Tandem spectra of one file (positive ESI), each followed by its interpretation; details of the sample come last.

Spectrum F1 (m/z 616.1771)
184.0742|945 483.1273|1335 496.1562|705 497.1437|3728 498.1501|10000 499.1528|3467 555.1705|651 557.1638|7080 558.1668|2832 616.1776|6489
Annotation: Unassigned. Observed at 185 s.

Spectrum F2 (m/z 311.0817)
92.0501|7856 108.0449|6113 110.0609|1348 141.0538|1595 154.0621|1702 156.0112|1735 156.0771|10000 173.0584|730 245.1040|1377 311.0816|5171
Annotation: [M+H]+, C12H14N4O4S, COc1cc(NS(=O)(=O)c2ccc(N)cc2)nc(OC)n1, Sulfadimethoxine [level 2] A positional isomer or stereoisomer could give the same spectrum. Observed at 160 s.
Annotated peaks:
- 92.0501 = C6H6N+ (*c1ccc(N)cc1)
- 108.0449 = C6H6NO+
- 154.0621 = C6H8N3O2+ (*Nc1cc(OC)nc(OC)n1)
- 156.0112 = C6H6NO2S+ (*S(=O)(=O)c1ccc(N)cc1)
- 156.0771 = C6H10N3O2+ (*Nc1cc(OC)nc(OC)n1)
- 245.1040 = C12H13N4O2+ (H2O2S lost)
- 311.0816 = precursor

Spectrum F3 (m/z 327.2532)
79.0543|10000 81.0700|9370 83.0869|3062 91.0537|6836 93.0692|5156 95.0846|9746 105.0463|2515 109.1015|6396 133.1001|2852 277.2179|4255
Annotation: Composition C19H35O4+; not identified further. Estimated probability 1.00. Observed at 187 s.
Annotated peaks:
- 79.0543 = C6H7+
- 81.0700 = C6H9+
- 83.0869 = C6H11+
- 91.0537 = C7H7+
- 93.0692 = C7H9+
- 95.0846 = C7H11+
- 109.1015 = C8H13+
- 277.2179 = C18H29O2+ (CH6O2 lost)

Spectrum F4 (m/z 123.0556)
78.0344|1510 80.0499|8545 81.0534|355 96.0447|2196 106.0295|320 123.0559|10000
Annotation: Composition C6H7N2O+; not identified further. Likely class: Pyridines and derivatives. Estimated probability 1.00. Observed at 88 s.
Annotated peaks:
- 78.0344 = C5H4N+ (CH3NO lost)
- 80.0499 = C5H6N+ (HNCO lost)
- 96.0447 = C5H6NO+ (HCN lost)
- 123.0559 = precursor

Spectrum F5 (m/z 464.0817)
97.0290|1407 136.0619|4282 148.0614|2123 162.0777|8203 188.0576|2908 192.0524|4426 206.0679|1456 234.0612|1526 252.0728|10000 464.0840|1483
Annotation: Neutral formula C14H18N5O11P ([M+H]+); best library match 2-[[9-[(2S,3S,4R,5R)-3,4-dihydroxy-5-(phosphonooxymethyl)oxolan-2-yl]purin-6-yl]amino]butanedioic acid, SMILES O=C(O)C(CC(=O)O)Nc1ncnc2c1ncn2C1OC(COP(=O)(O)O)C(O)C1O. Observed at 140 s.
Annotated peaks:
- 97.0290 = C5H5O2+
- 464.0840 = precursor

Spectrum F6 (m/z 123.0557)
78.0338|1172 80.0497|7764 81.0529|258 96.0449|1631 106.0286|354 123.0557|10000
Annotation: Composition C6H7N2O+; not identified further. Estimated probability 1.00. Observed at 56 s.
Annotated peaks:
- 78.0338 = C5H4N+ (CH3NO lost)
- 80.0497 = C5H6N+ (HNCO lost)
- 96.0449 = C5H6NO+ (HCN lost)
- 106.0286 = C6H4NO+ (NH3 lost)
- 123.0557 = precursor

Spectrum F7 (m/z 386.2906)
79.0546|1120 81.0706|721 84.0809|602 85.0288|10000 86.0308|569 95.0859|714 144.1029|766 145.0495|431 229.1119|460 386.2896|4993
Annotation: Level 3: CAR 14:1;O | C21H39NO5 | [M+H]+. Observed at 176 s.
Annotated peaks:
- 79.0546 = C6H7+
- 81.0706 = C6H9+
- 84.0809 = C5H10N+
- 85.0288 = C4H5O2+
- 95.0859 = C7H11+
- 144.1029 = C7H14NO2+
- 145.0495 = C6H9O4+
- 386.2896 = precursor

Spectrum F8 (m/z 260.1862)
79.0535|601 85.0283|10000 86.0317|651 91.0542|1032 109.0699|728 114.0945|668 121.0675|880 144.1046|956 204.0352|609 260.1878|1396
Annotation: Composition C13H26NO4+; not identified further. Estimated probability 0.99. Observed at 150 s.
Annotated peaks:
- 79.0535 = C6H7+ (C7H19NO4 lost)
- 85.0283 = C4H5O2+ (C9H21NO2 lost)
- 91.0542 = C7H7+ (C6H19NO4 lost)
- 260.1878 = precursor

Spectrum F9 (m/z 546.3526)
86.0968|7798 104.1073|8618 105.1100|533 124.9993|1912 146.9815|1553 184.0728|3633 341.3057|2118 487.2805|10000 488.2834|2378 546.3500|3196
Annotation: Level 3: C26H54NO7P | [M+Na]+ | LPC 18:0 or isomer. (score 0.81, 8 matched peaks). Observed at 224 s.
Annotated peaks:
- 86.0968 = C5H12N+
- 104.1073 = C5H14NO+
- 146.9815 = C2H5NaO4P+
- 341.3057 = C21H41O3+
- 487.2805 = C23H45NaO7P+ (C3H9N lost)
- 546.3500 = precursor

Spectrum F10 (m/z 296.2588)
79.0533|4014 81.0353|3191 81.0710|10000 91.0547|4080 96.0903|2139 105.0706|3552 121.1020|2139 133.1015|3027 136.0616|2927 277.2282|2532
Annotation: Composition C18H34NO2+; not identified further. Estimated probability 1.00. Observed at 192 s.
Annotated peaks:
- 79.0533 = C6H7+
- 81.0710 = C6H9+
- 91.0547 = C7H7+
- 105.0706 = C8H9+ (C10H25NO2 lost)
- 121.1020 = C9H13+ (C9H21NO2 lost)
- 133.1015 = C10H13+ (C8H21NO2 lost)

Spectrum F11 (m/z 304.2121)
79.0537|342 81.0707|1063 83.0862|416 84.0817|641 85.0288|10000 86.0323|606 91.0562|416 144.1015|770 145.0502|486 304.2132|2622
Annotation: Level 3: CAR 8:0;O | C15H29NO5 | [M+H]+. Observed at 150 s.
Annotated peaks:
- 81.0707 = C6H9+
- 83.0862 = C6H11+
- 84.0817 = C5H10N+
- 85.0288 = C4H5O2+
- 144.1015 = C7H14NO2+ (C8H16O3 lost)
- 145.0502 = C6H9O4+ (C9H21NO lost)
- 304.2132 = precursor

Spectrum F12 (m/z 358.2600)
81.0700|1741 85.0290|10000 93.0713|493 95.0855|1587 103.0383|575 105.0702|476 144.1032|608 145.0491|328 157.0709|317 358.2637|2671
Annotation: [M+H]+ of CAR 12:1;O, C19H35NO5 (rule-based lipid annotation). The places of the oxygens and of any double bond are not determined. Observed at 166 s.
Annotated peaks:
- 81.0700 = C6H9+
- 85.0290 = C4H5O2+
- 93.0713 = C7H9+
- 95.0855 = C7H11+
- 103.0383 = C4H7O3+
- 105.0702 = C8H9+
- 144.1032 = C7H14NO2+
- 358.2637 = precursor

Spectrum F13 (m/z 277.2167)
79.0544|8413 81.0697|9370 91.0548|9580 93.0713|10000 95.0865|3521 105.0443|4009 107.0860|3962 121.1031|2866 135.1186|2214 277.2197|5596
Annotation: Composition C18H29O2+; not identified further. Estimated probability 1.00. Observed at 218 s.
Annotated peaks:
- 79.0544 = C6H7+ (C12H22O2 lost)
- 81.0697 = C6H9+ (C12H20O2 lost)
- 91.0548 = C7H7+ (C11H22O2 lost)
- 93.0713 = C7H9+ (C11H20O2 lost)
- 95.0865 = C7H11+ (C11H18O2 lost)
- 107.0860 = C8H11+ (C10H18O2 lost)
- 135.1186 = C10H15+ (C8H14O2 lost)
- 277.2197 = precursor

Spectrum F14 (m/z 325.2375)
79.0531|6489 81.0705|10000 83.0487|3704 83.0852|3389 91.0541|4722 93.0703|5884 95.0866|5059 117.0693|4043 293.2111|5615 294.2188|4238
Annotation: Composition C19H33O4+; not identified further. Estimated probability 1.00. Observed at 195 s.
Annotated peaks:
- 81.0705 = C6H9+
- 83.0487 = C5H7O+
- 83.0852 = C6H11+
- 91.0541 = C7H7+
- 93.0703 = C7H9+
- 95.0866 = C7H11+
- 117.0693 = C9H9+
- 293.2111 = C18H29O3+ (CH4O lost)

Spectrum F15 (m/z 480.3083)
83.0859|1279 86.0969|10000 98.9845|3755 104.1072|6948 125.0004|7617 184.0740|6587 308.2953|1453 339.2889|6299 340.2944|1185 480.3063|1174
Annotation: Composition C23H47NO7P+; not identified further. Estimated probability 1.00. Observed at 213 s.
Annotated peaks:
- 83.0859 = C6H11+
- 86.0969 = C5H12N+
- 98.9845 = H4O4P+
- 104.1072 = C5H14NO+
- 125.0004 = C2H6O4P+
- 184.0740 = C5H15NO4P+
- 308.2953 = C20H38NO+ (C3H9O6P lost)
- 339.2889 = C21H39O3+ (C2H8NO4P lost)
- 480.3063 = precursor

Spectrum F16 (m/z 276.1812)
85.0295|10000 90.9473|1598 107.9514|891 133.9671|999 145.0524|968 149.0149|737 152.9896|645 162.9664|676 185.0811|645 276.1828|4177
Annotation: Level 3: CAR 6:0;O | C13H25NO5 | [M+H]+. The places of the oxygens and of any double bond are not determined. Observed at 94 s.
Annotated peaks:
- 85.0295 = C4H5O2+ (C9H21NO3 lost)
- 276.1828 = precursor

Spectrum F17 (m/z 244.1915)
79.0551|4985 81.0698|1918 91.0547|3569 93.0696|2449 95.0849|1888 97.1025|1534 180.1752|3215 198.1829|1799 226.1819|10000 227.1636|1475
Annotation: Likely formula C13H25NO3 ([M+H]+, ion C13H26NO3+). Estimated probability 0.94. Observed at 171 s.
Annotated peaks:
- 79.0551 = C6H7+ (C7H19NO3 lost)
- 81.0698 = C6H9+ (C7H17NO3 lost)
- 91.0547 = C7H7+ (C6H19NO3 lost)
- 93.0696 = C7H9+ (C6H17NO3 lost)
- 95.0849 = C7H11+ (C6H15NO3 lost)
- 97.1025 = C7H13+ (C6H13NO3 lost)
- 180.1752 = C12H22N+ (CH2O2 + H2O lost)
- 226.1819 = C13H24NO2+ (H2O lost)
- 227.1636 = C13H23O3+ (NH3 lost)

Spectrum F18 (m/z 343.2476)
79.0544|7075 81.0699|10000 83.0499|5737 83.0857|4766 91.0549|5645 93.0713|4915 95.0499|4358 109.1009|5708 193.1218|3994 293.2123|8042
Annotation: Likely formula C19H34O5 ([M+H]+, ion C19H35O5+). Estimated probability 0.83. Observed at 195 s.
Annotated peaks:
- 79.0544 = C6H7+
- 81.0699 = C6H9+
- 83.0499 = C5H7O+
- 83.0857 = C6H11+
- 91.0549 = C7H7+
- 93.0713 = C7H9+
- 95.0499 = C6H7O+
- 109.1009 = C8H13+
- 293.2123 = C18H29O3+ (CH6O2 lost)

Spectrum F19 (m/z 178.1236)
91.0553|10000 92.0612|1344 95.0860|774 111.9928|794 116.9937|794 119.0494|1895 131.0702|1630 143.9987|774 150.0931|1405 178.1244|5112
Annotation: Likely formula C11H15NO ([M+H]+, ion C11H16NO+). Estimated probability 0.96. Observed at 139 s.
Possible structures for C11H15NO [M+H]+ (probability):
- 7% Phenmetrazine, CC1NCCOC1c1ccccc1
- 5% N-(2-methyl-1-phenylpropan-2-yl)formamide, CC(C)(Cc1ccccc1)NC=O
- 88% other
Annotated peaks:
- 91.0553 = C7H7+ (C4H9NO lost)
- 95.0860 = C7H11+ (C4H5NO lost)
- 119.0494 = C8H7O+ (C3H9N lost)
- 150.0931 = C9H12NO+ (C2H4 lost)
- 178.1244 = precursor

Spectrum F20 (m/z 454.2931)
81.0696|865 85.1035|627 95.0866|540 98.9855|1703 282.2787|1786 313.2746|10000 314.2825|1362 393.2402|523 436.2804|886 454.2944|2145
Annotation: [M+H]+ of LPE 16:0, C21H44NO7P (rule-based lipid annotation). Branching and the place of the chain on the backbone are not determined. Observed at 210 s.
Annotated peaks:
- 81.0696 = C6H9+
- 95.0866 = C7H11+
- 98.9855 = H4O4P+
- 282.2787 = C18H36NO+ (C3H9O6P lost)
- 313.2746 = C19H37O3+ (C2H8NO4P lost)
- 393.2402 = C19H38O6P+ (C2H7NO lost)
- 436.2804 = C21H43NO6P+ (H2O lost)
- 454.2944 = precursor

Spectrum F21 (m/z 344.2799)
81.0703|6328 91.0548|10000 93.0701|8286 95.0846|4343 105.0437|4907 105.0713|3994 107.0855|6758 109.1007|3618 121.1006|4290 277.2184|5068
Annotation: Composition C19H38NO4+; not identified further. Estimated probability 0.92. Observed at 223 s.
Annotated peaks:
- 81.0703 = C6H9+
- 91.0548 = C7H7+
- 93.0701 = C7H9+
- 95.0846 = C7H11+
- 105.0713 = C8H9+
- 107.0855 = C8H11+
- 109.1007 = C8H13+
- 121.1006 = C9H13+
- 277.2184 = C18H29O2+ (CH9NO2 lost)

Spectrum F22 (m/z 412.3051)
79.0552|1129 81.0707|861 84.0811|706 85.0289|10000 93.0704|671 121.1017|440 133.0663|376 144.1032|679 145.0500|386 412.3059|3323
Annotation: [M+H]+ of CAR 16:2;O, C23H41NO5 (rule-based lipid annotation). The places of the oxygens and of any double bond are not determined. Observed at 181 s.
Annotated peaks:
- 79.0552 = C6H7+
- 81.0707 = C6H9+
- 84.0811 = C5H10N+
- 85.0289 = C4H5O2+
- 93.0704 = C7H9+
- 121.1017 = C9H13+
- 144.1032 = C7H14NO2+
- 412.3059 = precursor

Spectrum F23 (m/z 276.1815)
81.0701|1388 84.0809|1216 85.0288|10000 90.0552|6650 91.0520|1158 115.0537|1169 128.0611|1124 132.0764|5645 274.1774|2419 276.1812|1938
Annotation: Lipid: CAR 6:0;O (C13H25NO5, [M+H]+). Observed at 146 s.
Annotated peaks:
- 81.0701 = C6H9+ (C7H17NO5 lost)
- 84.0809 = C5H10N+ (C8H16O5 lost)
- 85.0288 = C4H5O2+ (C9H21NO3 lost)
- 90.0552 = C3H8NO2+ (C10H18O3 lost)
- 115.0537 = C9H7+ (C4H19NO5 lost)

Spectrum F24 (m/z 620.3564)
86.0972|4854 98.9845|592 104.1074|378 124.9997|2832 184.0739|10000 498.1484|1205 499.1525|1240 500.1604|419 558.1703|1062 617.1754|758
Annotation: Unassigned. Observed at 210 s.

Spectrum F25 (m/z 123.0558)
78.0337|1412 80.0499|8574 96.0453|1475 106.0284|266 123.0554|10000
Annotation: C6H6N2O, seen as [M+H]+; assigned to Nicotinamide, NC(=O)c1cccnc1. Likely class: Pyridines and derivatives. Estimated probability 0.91. Observed at 124 s.
Possible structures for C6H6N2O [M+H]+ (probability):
- 91% Nicotinamide, NC(=O)c1cccnc1
- 9% other
Annotated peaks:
- 78.0337 = C5H4N+ (CH3NO lost)
- 80.0499 = C5H6N+ (HNCO lost)
- 96.0453 = C5H6NO+ (HCN lost)
- 123.0554 = precursor

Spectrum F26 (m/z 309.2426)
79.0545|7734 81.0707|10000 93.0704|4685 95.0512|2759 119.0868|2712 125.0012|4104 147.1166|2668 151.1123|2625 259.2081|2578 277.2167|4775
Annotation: Composition C19H33O3+; not identified further. Estimated probability 1.00. Observed at 220 s.
Annotated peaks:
- 79.0545 = C6H7+
- 81.0707 = C6H9+
- 93.0704 = C7H9+
- 119.0868 = C9H11+ (C10H22O3 lost)
- 147.1166 = C11H15+ (C8H18O3 lost)
- 151.1123 = C10H15O+ (C9H18O2 lost)
- 259.2081 = C18H27O+ (CH6O2 lost)
- 277.2167 = C18H29O2+ (CH4O lost)

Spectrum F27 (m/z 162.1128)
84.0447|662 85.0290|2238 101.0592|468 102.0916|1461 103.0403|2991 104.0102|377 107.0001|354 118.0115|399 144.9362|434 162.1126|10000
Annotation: Composition C7H16NO3+; not identified further. Estimated probability 1.00. Observed at 51 s.
Annotated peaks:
- 84.0447 = C4H6NO+ (C3H10O2 lost)
- 85.0290 = C4H5O2+ (C3H11NO lost)
- 101.0592 = C5H9O2+ (C2H7NO lost)
- 102.0916 = C5H12NO+ (C2H4O2 lost)
- 103.0403 = C4H7O3+ (C3H9N lost)
- 162.1126 = precursor

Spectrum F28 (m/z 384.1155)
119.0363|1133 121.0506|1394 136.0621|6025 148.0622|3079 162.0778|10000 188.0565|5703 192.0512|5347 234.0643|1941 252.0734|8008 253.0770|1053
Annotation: C14H17N5O8, seen as [M+H]+. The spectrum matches S-N6-succinyladenosine, O=C(O)CC(Nc1ncnc2c1ncn2C1OC(CO)C(O)C1O)C(=O)O (MSI level 2). Observed at 137 s.
Annotated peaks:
- 119.0363 = C5H3N4+
- 252.0734 = C9H10N5O4+ (*n1cnc2c(NC(CC(=O)O)C(=O)O)ncnc21)

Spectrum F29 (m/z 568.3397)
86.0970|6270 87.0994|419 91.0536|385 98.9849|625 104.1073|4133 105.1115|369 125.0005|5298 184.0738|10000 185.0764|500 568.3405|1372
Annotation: lysophosphatidylcholine; LPC 22:6; C30H50NO7P; [M+H]+. Observed at 207 s.
Annotated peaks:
- 86.0970 = C5H12N+
- 98.9849 = H4O4P+
- 104.1073 = C5H14NO+
- 125.0005 = C2H6O4P+
- 184.0738 = C5H15NO4P+
- 568.3405 = precursor

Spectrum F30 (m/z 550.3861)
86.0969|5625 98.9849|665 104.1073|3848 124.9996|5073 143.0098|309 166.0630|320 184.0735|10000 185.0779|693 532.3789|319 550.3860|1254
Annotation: LPC 20:1, C28H56NO7P, [M+H]+; lysophosphatidylcholine by its class-specific fragments. Observed at 227 s.
Annotated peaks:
- 86.0969 = C5H12N+
- 98.9849 = H4O4P+
- 104.1073 = C5H14NO+
- 124.9996 = C2H6O4P+
- 184.0735 = C5H15NO4P+
- 550.3860 = precursor

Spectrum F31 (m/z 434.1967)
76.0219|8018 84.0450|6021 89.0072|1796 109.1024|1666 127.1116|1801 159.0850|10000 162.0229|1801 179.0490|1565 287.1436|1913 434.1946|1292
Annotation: Likely formula C18H31N3O7S ([M+H]+, ion C18H32N3O7S+). Estimated probability 0.97. Observed at 155 s.
Possible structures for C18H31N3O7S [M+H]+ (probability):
- 15% CCCCCC(=O)CCSCC(NC(=O)CCC(N)C(=O)O)C(=O)NCC(=O)O (in silico)
- 11% CCCCCC(CC=O)SCC(NC(=O)CCC(N)C(=O)O)C(=O)NCC(=O)O
- 74% other
Annotated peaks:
- 76.0219 = C2H6NS+
- 84.0450 = C4H6NO+
- 109.1024 = C8H13+
- 127.1116 = C8H15O+
- 159.0850 = C8H15OS+
- 162.0229 = C5H8NO3S+
- 287.1436 = C13H23N2O3S+ (C5H9NO4 lost)
- 434.1946 = precursor

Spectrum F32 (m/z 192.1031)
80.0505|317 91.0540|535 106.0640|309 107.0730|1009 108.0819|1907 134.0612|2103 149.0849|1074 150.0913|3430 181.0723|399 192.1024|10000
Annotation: Composition C11H14NO2+; not identified further. Likely class: Pyridines and derivatives. Estimated probability 1.00. Observed at 151 s.
Annotated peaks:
- 80.0505 = C5H6N+ (C6H8O2 lost)
- 91.0540 = C7H7+ (C4H7NO2 lost)
- 108.0819 = C7H10N+ (C4H4O2 lost)
- 134.0612 = C8H8NO+ (C3H6O lost)
- 150.0913 = C9H12NO+ (C2H2O lost)
- 192.1024 = precursor

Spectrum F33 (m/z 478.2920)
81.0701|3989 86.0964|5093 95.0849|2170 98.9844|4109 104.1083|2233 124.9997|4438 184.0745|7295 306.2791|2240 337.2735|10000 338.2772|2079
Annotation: Composition C23H45NO7P+; not identified further. Estimated probability 1.00. Observed at 204 s.
Annotated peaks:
- 81.0701 = C6H9+
- 86.0964 = C5H12N+
- 95.0849 = C7H11+
- 98.9844 = H4O4P+
- 104.1083 = C5H14NO+
- 124.9997 = C2H6O4P+
- 184.0745 = C5H15NO4P+
- 306.2791 = C20H36NO+ (C3H9O6P lost)
- 337.2735 = C21H37O3+ (C2H8NO4P lost)

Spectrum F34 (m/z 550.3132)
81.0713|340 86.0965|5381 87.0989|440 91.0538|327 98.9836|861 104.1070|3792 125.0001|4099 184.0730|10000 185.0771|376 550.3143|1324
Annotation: Composition C26H49NO9P+; not identified further. Estimated probability 0.93. Observed at 181 s.
Annotated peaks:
- 86.0965 = C5H12N+
- 98.9836 = H4O4P+
- 104.1070 = C5H14NO+
- 125.0001 = C2H6O4P+
- 184.0730 = C5H15NO4P+
- 550.3143 = precursor

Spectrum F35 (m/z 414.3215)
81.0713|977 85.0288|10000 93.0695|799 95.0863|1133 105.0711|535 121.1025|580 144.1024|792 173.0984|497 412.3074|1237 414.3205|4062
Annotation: acylcarnitine; CAR 16:1;O; C23H43NO5; [M+H]+. Only the carbons, unsaturation and extra oxygens of the chain are known. Observed at 190 s.
Annotated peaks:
- 81.0713 = C6H9+
- 85.0288 = C4H5O2+
- 93.0695 = C7H9+
- 95.0863 = C7H11+
- 105.0711 = C8H9+
- 121.1025 = C9H13+
- 144.1024 = C7H14NO2+
- 414.3205 = precursor

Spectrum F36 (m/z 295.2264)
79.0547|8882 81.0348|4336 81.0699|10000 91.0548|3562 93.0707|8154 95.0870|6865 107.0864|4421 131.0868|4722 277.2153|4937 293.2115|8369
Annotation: Composition C18H31O3+; not identified further. Estimated probability 1.00. Observed at 194 s.
Annotated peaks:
- 79.0547 = C6H7+
- 81.0348 = C5H5O+
- 81.0699 = C6H9+
- 91.0548 = C7H7+
- 93.0707 = C7H9+
- 95.0870 = C7H11+
- 107.0864 = C8H11+ (C10H20O3 lost)
- 131.0868 = C10H11+ (C8H20O3 lost)
- 277.2153 = C18H29O2+ (H2O lost)

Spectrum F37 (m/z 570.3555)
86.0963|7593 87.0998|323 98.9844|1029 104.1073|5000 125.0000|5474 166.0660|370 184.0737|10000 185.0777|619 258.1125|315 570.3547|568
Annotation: LPC 22:5, C30H52NO7P, [M+H]+; lysophosphatidylcholine by its class-specific fragments. Double-bond position and branching are not determined. Observed at 213 s.
Annotated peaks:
- 86.0963 = C5H12N+
- 98.9844 = H4O4P+
- 104.1073 = C5H14NO+
- 125.0000 = C2H6O4P+
- 184.0737 = C5H15NO4P+
- 570.3547 = precursor

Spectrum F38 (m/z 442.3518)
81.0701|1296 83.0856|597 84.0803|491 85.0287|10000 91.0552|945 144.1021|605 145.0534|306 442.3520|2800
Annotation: CAR 18:1;O, C25H47NO5, [M+H]+; acylcarnitine by its class-specific fragments. Observed at 201 s.
Annotated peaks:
- 81.0701 = C6H9+
- 83.0856 = C6H11+
- 84.0803 = C5H10N+
- 85.0287 = C4H5O2+
- 91.0552 = C7H7+
- 144.1021 = C7H14NO2+
- 442.3520 = precursor

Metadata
Organism: Mus musculus
Acquired on: maXis
Health: uninfected control
Material: heart tissue
Dataset: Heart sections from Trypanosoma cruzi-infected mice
